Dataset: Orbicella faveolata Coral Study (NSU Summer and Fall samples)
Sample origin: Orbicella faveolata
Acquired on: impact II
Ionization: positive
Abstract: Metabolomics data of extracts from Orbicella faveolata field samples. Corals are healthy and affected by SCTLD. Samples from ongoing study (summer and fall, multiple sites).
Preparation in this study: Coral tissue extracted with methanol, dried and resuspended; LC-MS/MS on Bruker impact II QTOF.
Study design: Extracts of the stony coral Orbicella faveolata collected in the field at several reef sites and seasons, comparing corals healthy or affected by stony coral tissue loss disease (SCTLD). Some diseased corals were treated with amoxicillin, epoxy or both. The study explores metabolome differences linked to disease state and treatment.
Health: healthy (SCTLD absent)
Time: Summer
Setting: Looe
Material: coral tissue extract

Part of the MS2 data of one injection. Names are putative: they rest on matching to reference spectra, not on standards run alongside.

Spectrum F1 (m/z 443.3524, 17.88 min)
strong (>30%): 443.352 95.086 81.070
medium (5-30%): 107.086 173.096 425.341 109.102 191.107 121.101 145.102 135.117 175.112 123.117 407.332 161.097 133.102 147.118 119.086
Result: C29H47O3+; most likely C29H46O3 as [M+H]+. No structure assigned.
Structure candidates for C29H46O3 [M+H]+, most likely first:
  CC(CCC(C)C1CCC2C3=CC(=O)C4(O)CC(O)CCC4(C)C3CCC21C)C1CC1C 7%
  CC(CCC(C)C1CCC2C1(C)CCC1C23C=CC2(CC(O)CCC12C)OO3)C1CC1C 5%
  something else 88%
Peak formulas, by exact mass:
  m/z 81.070 C6H9+
  m/z 95.086 C7H11+
  m/z 107.086 C8H11+
  m/z 109.102 C8H13+
  m/z 119.086 C9H11+
  m/z 121.101 C9H13+
  m/z 123.117 C9H15+
  m/z 133.102 C10H13+
  m/z 135.117 C10H15+
  m/z 145.102 C11H13+
  m/z 147.118 C11H15+
  m/z 161.097 C11H13O+
  m/z 173.096 C12H13O+
  m/z 175.112 C12H15O+
  m/z 191.107 C12H15O2+
  m/z 407.332 C29H43O+ (2 H2O lost)
  m/z 425.341 C29H45O2+ (H2O lost)
  m/z 443.352 precursor

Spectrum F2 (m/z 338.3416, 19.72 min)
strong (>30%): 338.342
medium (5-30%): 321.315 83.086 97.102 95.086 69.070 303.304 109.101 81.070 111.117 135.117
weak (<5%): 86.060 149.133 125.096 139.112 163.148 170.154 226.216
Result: C22H44NO+; most likely C22H43NO as [M+H]+. No structure assigned.
Peak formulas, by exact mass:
  m/z 69.070 C5H9+
  m/z 81.070 C6H9+
  m/z 83.086 C6H11+
  m/z 86.060 C4H8NO+
  m/z 95.086 C7H11+
  m/z 97.102 C7H13+
  m/z 109.101 C8H13+
  m/z 111.117 C8H15+
  m/z 125.096 C8H13O+
  m/z 135.117 C10H15+
  m/z 139.112 C9H15O+
  m/z 149.133 C11H17+
  m/z 163.148 C12H19+
  m/z 170.154 C10H20NO+
  m/z 303.304 C22H39+ (H2O + NH3 lost)
  m/z 321.315 C22H41O+ (NH3 lost)
  m/z 338.342 precursor

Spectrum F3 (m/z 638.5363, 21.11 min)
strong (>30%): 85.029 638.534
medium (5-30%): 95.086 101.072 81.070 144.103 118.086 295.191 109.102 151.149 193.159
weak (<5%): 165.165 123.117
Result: Formula only (level 4): ion C38H72NO6+; adduct uncertain.
Peak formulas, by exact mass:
  m/z 81.070 C6H9+
  m/z 85.029 C4H5O2+
  m/z 95.086 C7H11+
  m/z 109.102 C8H13+
  m/z 151.149 C11H19+
  m/z 165.165 C12H21+
  m/z 193.159 C13H21O+
  m/z 295.191 C17H27O4+
  m/z 638.534 precursor

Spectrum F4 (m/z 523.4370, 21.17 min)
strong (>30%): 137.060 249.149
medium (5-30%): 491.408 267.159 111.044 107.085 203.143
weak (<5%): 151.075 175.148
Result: Ion formula probably C32H59O5+. This ion alone may not settle the call.
Peak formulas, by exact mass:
  m/z 107.085 C8H11+
  m/z 111.044 C6H7O2+
  m/z 137.060 C8H9O2+
  m/z 151.075 C9H11O2+
  m/z 203.143 C14H19O+
  m/z 249.149 C15H21O3+
  m/z 267.159 C15H23O4+

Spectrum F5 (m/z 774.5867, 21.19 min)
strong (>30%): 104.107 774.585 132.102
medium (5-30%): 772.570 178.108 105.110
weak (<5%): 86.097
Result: Tentative: DGCC 36:5 (C46H79NO8, [M+H]+). Only the total of carbons and double bonds is known.
Peak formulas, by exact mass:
  m/z 104.107 C5H14NO+
  m/z 132.102 C6H14NO2+
  m/z 178.108 C7H16NO4+
  m/z 774.585 precursor

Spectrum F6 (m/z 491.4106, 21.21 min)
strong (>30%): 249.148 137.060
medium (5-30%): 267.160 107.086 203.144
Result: The ion is C31H55O4+.
Peak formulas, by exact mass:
  m/z 107.086 C8H11+
  m/z 137.060 C8H9O2+
  m/z 203.144 C14H19O+
  m/z 249.148 C15H21O3+
  m/z 267.160 C15H23O4+

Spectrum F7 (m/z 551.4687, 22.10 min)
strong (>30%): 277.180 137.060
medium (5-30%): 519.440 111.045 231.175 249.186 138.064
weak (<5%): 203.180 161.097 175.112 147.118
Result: Level 4: C34H63O5+.
Peak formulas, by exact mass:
  m/z 111.045 C6H7O2+
  m/z 137.060 C8H9O2+
  m/z 203.180 C15H23+
  m/z 231.175 C16H23O+
  m/z 249.186 C16H25O2+
  m/z 277.180 C17H25O3+
  m/z 519.440 C33H59O4+ (CH4O lost)

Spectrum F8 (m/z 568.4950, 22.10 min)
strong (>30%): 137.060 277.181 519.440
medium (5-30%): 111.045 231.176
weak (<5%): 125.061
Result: Precursor ion composition C34H66NO5+; no structure assigned.
Peak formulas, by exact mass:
  m/z 111.045 C6H7O2+
  m/z 137.060 C8H9O2+
  m/z 231.176 C16H23O+
  m/z 277.181 C17H25O3+
  m/z 519.440 C33H59O4+ (CH7NO lost)

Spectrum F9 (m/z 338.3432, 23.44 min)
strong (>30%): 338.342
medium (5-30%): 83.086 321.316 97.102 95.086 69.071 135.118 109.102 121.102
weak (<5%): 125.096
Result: The ion is C22H44NO+. Likely class: Fatty Acyls.
Peak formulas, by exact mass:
  m/z 69.071 C5H9+
  m/z 83.086 C6H11+
  m/z 95.086 C7H11+
  m/z 97.102 C7H13+
  m/z 109.102 C8H13+
  m/z 121.102 C9H13+
  m/z 125.096 C8H13O+
  m/z 135.118 C10H15+
  m/z 321.316 C22H41O+ (NH3 lost)
  m/z 338.342 precursor
